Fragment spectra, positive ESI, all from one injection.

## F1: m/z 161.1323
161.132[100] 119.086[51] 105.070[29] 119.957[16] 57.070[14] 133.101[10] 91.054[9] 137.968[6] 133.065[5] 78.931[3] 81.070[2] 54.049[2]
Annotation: The ion is C12H17+. Likely class: Benzene and substituted derivatives. tR 13.5 min.
Peak formulas, by exact mass: 161.132: precursor | 133.101: C10H13+ loss of C2H4 | 119.086: C9H11+ loss of C3H6 | 105.070: C8H9+ loss of C4H8 | 91.054: C7H7+ loss of C5H10 | 81.070: C6H9+ loss of C6H8 | 57.070: C4H9+
Ranked candidates: 0.37 1-[4-(2-methylpropyl)phenyl]ethan-1-ol, CC(C)Cc1ccc(C(C)O)cc1 as [M+H-H2O]+ | 0.03 1-ethenyl-4-(2-methylpropyl)benzene, C=Cc1ccc(CC(C)C)cc1 as [M+H]+ | 0.60 none of these

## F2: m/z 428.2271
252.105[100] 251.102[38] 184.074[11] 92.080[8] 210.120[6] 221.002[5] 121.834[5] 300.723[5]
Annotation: Not annotated. tR 13.4 min.

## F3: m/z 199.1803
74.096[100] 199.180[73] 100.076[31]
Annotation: Likely formula C11H22N2O ([M+H]+, ion C11H23N2O+). Likely class: Organic carbonic acids and derivatives. tR 13.5 min.
Peak formulas, by exact mass: 199.180: precursor | 100.076: C5H10NO+ loss of C6H13N | 74.096: C4H12N+
Ranked candidates for C11H22N2O [M+H]+: 0.20 3-cyclohexyl-1,1-diethylurea, CCN(CC)C(=O)NC1CCCCC1 | 0.80 none of these

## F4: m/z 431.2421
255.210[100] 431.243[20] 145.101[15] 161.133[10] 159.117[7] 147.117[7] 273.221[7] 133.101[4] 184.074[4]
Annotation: The ion is C25H35O6+. tR 13.5 min.
Peak formulas, by exact mass: 431.243: precursor | 273.221: C19H29O+ | 255.210: C19H27+ | 161.133: C12H17+ | 159.117: C12H15+ | 147.117: C11H15+ | 145.101: C11H13+
Ranked candidates for C25H38O8 [M+H-2H2O]+: 0.30 Androsterone glucuronide, CC12CCC3C(CCC4CC(OC5OC(C(=O)O)C(O)C(O)C5O)CCC43C)C1CCC2=O | 0.70 none of these

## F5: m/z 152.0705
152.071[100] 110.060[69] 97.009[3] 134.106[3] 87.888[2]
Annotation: Likely formula C8H9NO2 ([M+H]+, ion C8H10NO2+). tR 13.5 min.
Peak formulas, by exact mass: 152.071: precursor | 110.060: C6H8NO+ loss of C2H2O
Ranked candidates for C8H9NO2 [M+H]+: 0.18 Acetaminophen, CC(=O)Nc1ccc(O)cc1 | 0.82 none of these

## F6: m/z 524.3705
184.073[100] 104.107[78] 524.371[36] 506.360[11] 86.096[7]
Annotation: Fragments are those of a lysophosphatidylcholine. Mass fits LPC 18:0, C26H54NO7P, as [M+H]+. Branching and the place of the chain on the backbone are not determined. tR 13.5 min.
Peak formulas, by exact mass: 524.371: precursor | 506.360: C26H53NO6P+ loss of H2O | 184.073: C5H15NO4P+ | 104.107: C5H14NO+ | 86.096: C5H12N+

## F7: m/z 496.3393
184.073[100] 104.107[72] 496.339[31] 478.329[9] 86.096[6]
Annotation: [M+H]+ of LPC 16:0, C24H50NO7P (rule-based lipid annotation). tR 13.4 min.
Peak formulas, by exact mass: 496.339: precursor | 478.329: C24H49NO6P+ loss of H2O | 184.073: C5H15NO4P+ | 104.107: C5H14NO+ | 86.096: C5H12N+

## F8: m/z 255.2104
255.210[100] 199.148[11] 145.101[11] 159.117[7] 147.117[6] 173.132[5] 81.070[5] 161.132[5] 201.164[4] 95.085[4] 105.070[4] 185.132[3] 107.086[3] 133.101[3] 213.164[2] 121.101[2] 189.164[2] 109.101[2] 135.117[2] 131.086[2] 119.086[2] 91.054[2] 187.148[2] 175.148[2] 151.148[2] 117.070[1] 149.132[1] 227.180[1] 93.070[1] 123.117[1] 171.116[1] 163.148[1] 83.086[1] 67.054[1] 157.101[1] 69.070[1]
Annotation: The ion is C19H27+. Likely class: Steroids and steroid derivatives. Possibly an in-source product of F4. tR 13.4 min.
Peak formulas, by exact mass: 255.210: precursor | 227.180: C17H23+ loss of C2H4 | 213.164: C16H21+ loss of C3H6 | 201.164: C15H21+ loss of C4H6 | 199.148: C15H19+ loss of C4H8 | 189.164: C14H21+ loss of C5H6 | 187.148: C14H19+ loss of C5H8 | 185.132: C14H17+ loss of C5H10 | 175.148: C13H19+ loss of C6H8 | 173.132: C13H17+ loss of C6H10 | 171.116: C13H15+ loss of C6H12 | 163.148: C12H19+ loss of C7H8 | 161.132: C12H17+ loss of C7H10 | 159.117: C12H15+ loss of C7H12 | 157.101: C12H13+ loss of C7H14 | 151.148: C11H19+ | 149.132: C11H17+ | 147.117: C11H15+ | 145.101: C11H13+ | 135.117: C10H15+ | 133.101: C10H13+ | 131.086: C10H11+ | 123.117: C9H15+ | 121.101: C9H13+ | 119.086: C9H11+ | 117.070: C9H9+ | 109.101: C8H13+ | 107.086: C8H11+ | 105.070: C8H9+ | 95.085: C7H11+ | 93.070: C7H9+ | 91.054: C7H7+ | 83.086: C6H11+ | 81.070: C6H9+ | 69.070: C5H9+ | 67.054: C5H7+

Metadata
Organism or sample type: Homo sapiens
Method: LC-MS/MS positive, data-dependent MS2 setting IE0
Treatment: nonsmokers
Material: urine
Dataset: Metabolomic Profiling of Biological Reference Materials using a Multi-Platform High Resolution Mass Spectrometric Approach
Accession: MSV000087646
